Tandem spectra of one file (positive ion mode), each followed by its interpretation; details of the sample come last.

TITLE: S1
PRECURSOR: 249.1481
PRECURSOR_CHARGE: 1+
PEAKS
231.138/100 [C15H19O2+ loss of H2O]
249.148/75 [C15H21O3+ (precursor)]
189.127/43 [C13H17O+ loss of C2H4O2]
203.143/35 [C14H19O+ loss of CH2O2]
221.153/18 [C14H21O2+ loss of CO]
107.086/15 [C8H11+]
145.101/12 [C11H13+]
163.112/11 [C11H15O+ loss of C4H6O2]
185.133/10 [C14H17+ loss of CH2O2 + H2O]
105.070/8 [C8H9+]
161.132/8 [C12H17+ loss of C3H4O3]
119.086/7 [C9H11+]
187.148/6 [C14H19+ loss of CH2O3]
205.158/6 [C14H21O+ loss of CO2]
The ion is C15H21O3+. Class: Prenol lipids. (p = 1.00). Elutes at 10.4 min.

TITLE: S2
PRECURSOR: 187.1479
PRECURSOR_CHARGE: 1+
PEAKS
187.148/100 [C14H19+ (precursor)]
145.101/78 [C11H13+ loss of C3H6]
131.086/53 [C10H11+ loss of C4H8]
88.021/23
105.070/11 [C8H9+ loss of C6H10]
57.070/8 [C4H9+]
95.086/6 [C7H11+ loss of C7H8]
83.085/4 [C6H11+]
119.085/3 [C9H11+ loss of C5H8]
159.117/3
69.070/3
146.060/2
The ion is C14H19+. (p = 1.00). Elutes at 10.4 min.

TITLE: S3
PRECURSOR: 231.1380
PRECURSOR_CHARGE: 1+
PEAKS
231.138/100 [C15H19O2+ (precursor)]
189.127/82 [C13H17O+ loss of C2H2O]
203.143/28 [C14H19O+ loss of CO]
185.133/12 [C14H17+ loss of CH2O2]
161.132/7 [C12H17+ loss of C3H2O2]
157.102/5 [C12H13+ loss of C3H6O2]
213.127/4 [C15H17O+ loss of H2O]
86.096/4
119.085/4 [C9H11+]
171.117/4 [C13H15+ loss of C2H4O2]
143.085/3
159.117/2
72.081/2
203.070/2
The ion is C15H19O2+. (p = 1.00). Elutes at 10.4 min.

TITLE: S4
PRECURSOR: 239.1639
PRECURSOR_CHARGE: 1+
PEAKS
179.107/100 [C11H15O2+ loss of C3H8O]
193.159/90 [C13H21O+ loss of CH2O2]
175.148/66 [C13H19+ loss of CH2O2 + H2O]
221.153/47 [C14H21O2+ loss of H2O]
239.163/33 [C14H23O3+ (precursor)]
123.081/31 [C8H11O+]
69.034/25 [C4H5O+]
81.070/25 [C6H9+]
119.086/20 [C9H11+]
121.101/20 [C9H13+]
203.143/19 [C14H19O+ loss of 2 H2O]
95.086/19 [C7H11+]
89.060/19
137.096/19 [C9H13O+]
Ion C14H23O3+, likely [M+H]+ of C14H22O3; structure open. (p = 0.92). Elutes at 10.4 min.

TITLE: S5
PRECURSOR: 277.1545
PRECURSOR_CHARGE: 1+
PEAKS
259.144/100 [C15H19N2O2+ loss of H2O]
124.076/74 [C7H10NO+]
136.076/40 [C8H10NO+]
259.099/8
231.065/6
259.171/4
92.082/3
259.113/3
235.168/3
260.073/3
96.075/2
Ion C15H21N2O3+, likely [M+H]+ of C15H20N2O3; structure open. (p = 0.71). Elutes at 10.4 min.

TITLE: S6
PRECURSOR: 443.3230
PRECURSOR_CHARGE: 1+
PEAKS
227.175/100 [C12H23N2O2+]
199.180/72 [C11H23N2O+]
86.096/71 [C5H12N+]
217.154/60 [C10H21N2O3+]
72.081/51 [C4H10N+]
213.160/46 [C11H21N2O2+]
185.164/37 [C10H21N2O+]
231.171/19 [C11H23N2O3+]
326.242/15
92.080/7
281.224/6
413.819/6
152.819/6
166.967/6
Ion C22H43N4O5+, likely [M+H]+ of C22H42N4O5; structure open. Class: Polypeptides. (p = 0.96). Elutes at 10.4 min.
Possible structures for C22H42N4O5 [M+H]+ (probability): CCC(C)C(N)C(=O)NC(C(=O)NC(C(=O)NC(C(=O)O)C(C)C)C(C)C)C(C)CC: 20% | CCC(C)C(NC(=O)C(N)CC(C)C)C(=O)NC(C(=O)NC(C(=O)O)C(C)C)C(C)C (in silico): 7% | CCC(C)C(N)C(=O)NC(CC(C)C)C(=O)NC(C(=O)NC(C(=O)O)C(C)C)C(C)C (in silico): 4% | other: 69%

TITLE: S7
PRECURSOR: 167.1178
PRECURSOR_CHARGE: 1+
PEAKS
126.091/100 [C7H12NO+ loss of C2H3N]
167.118/45 [C9H15N2O+ (precursor)]
83.086/31 [C6H11+ loss of C3H4N2O]
55.055/11 [C4H7+]
84.960/8
107.086/4 [C8H11+ loss of CH4N2O]
121.084/2
121.101/2
121.065/2
149.096/2
The ion is C9H15N2O+. (p = 1.00). Elutes at 10.4 min.

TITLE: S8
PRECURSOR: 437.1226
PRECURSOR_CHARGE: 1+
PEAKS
437.122/100 [C24H21O8+ (precursor)]
419.113/70 [C24H19O7+ loss of H2O]
247.059/50 [C13H11O5+]
185.060/49 [C12H9O2+]
229.050/46 [C13H9O4+]
335.091/46 [C20H15O5+]
133.065/42 [C9H9O+]
311.055/36 [C17H11O6+]
245.044/35 [C13H9O5+]
157.065/26 [C11H9O+]
329.066/26 [C17H13O7+]
267.066/24 [C16H11O4+]
173.060/23 [C11H9O2+]
107.049/23 [C7H7O+]
The ion is C24H21O8+. (p = 0.98). Elutes at 10.4 min.

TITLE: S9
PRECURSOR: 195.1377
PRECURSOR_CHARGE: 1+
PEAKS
135.117/100 [C10H15+ loss of C2H4O2]
195.138/58 [C12H19O2+ (precursor)]
177.127/48 [C12H17O+ loss of H2O]
81.070/40 [C6H9+]
95.086/36 [C7H11+]
93.070/35 [C7H9+]
149.132/33 [C11H17+ loss of CH2O2]
159.117/25 [C12H15+ loss of 2 H2O]
183.082/18
153.074/18
153.054/16
107.085/13 [C8H11+ loss of C4H8O2]
133.101/13 [C10H13+ loss of C2H6O2]
121.065/11 [C8H9O+ loss of C4H10O]
The ion is C12H19O2+. Class: Lactones. (p = 1.00). Elutes at 10.4 min.

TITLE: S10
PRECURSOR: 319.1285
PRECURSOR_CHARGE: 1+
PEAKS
283.107/100 [C16H15N2O3+ loss of 2 H2O]
166.086/92 [C9H12NO2+]
301.117/53 [C16H17N2O4+ loss of H2O]
273.159/47
148.076/45 [C9H10NO+]
241.097/40 [C14H13N2O2+ loss of C2H6O3]
194.081/39 [C10H12NO3+]
256.096/39 [C15H14NO3+ loss of CH5NO2]
301.154/20
231.149/19 [C14H19N2O+ loss of C2O4]
273.122/17
86.096/17 [C5H12N+]
291.169/16
302.102/15 [C16H16NO5+ loss of NH3]
Ion C16H19N2O5+, likely [M+H]+ of C16H18N2O5; structure open. (p = 0.84). Elutes at 10.4 min.
Possible structures for C16H18N2O5 [M+H]+ (probability): C=CC1=C(C)C(O)(C=C2NC(=O)C(CCC(=O)O)=C2C)NC1=O: 8% | C=CC1=C(C)C(=O)NC1(O)C=C1NC(=O)C(CCC(=O)O)=C1C: 5% | other: 87%

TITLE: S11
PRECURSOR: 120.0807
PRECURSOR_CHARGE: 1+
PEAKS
120.081/100 [C8H10N+ (precursor)]
103.054/18 [C8H7+ loss of NH3]
93.070/6 [C7H9+ loss of HCN]
92.049/4 [C6H6N+ loss of C2H4]
92.058/3
91.054/3 [C7H7+ loss of CH3N]
97.008/3
118.073/2
96.995/1
80.107/1
52.924/1
The ion is C8H10N+. Class: Organonitrogen compounds. (p = 1.00). Elutes at 10.5 min.

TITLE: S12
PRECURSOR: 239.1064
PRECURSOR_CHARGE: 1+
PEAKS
239.107/100 [C16H15O2+ (precursor)]
107.049/43 [C7H7O+]
145.065/15 [C10H9O+ loss of C6H6O]
221.097/10
179.070/9
193.086/9
131.049/8 [C9H7O+]
211.075/5 [C14H11O2+ loss of C2H4]
211.111/5
209.096/4 [C15H13O+ loss of CH2O]
193.102/2 [C15H13+ loss of CH2O2]
224.083/2
134.097/2
95.049/2 [C6H7O+]
The ion is C16H15O2+. (p = 1.00). Elutes at 10.5 min.

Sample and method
Species: Homo sapiens
Preparation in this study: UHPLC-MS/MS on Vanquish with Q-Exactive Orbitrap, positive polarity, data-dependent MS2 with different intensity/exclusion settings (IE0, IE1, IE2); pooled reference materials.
Material: stool
Method: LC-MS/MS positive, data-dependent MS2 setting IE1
Extract: lyophilized
Treatment: omnivore diet
Study: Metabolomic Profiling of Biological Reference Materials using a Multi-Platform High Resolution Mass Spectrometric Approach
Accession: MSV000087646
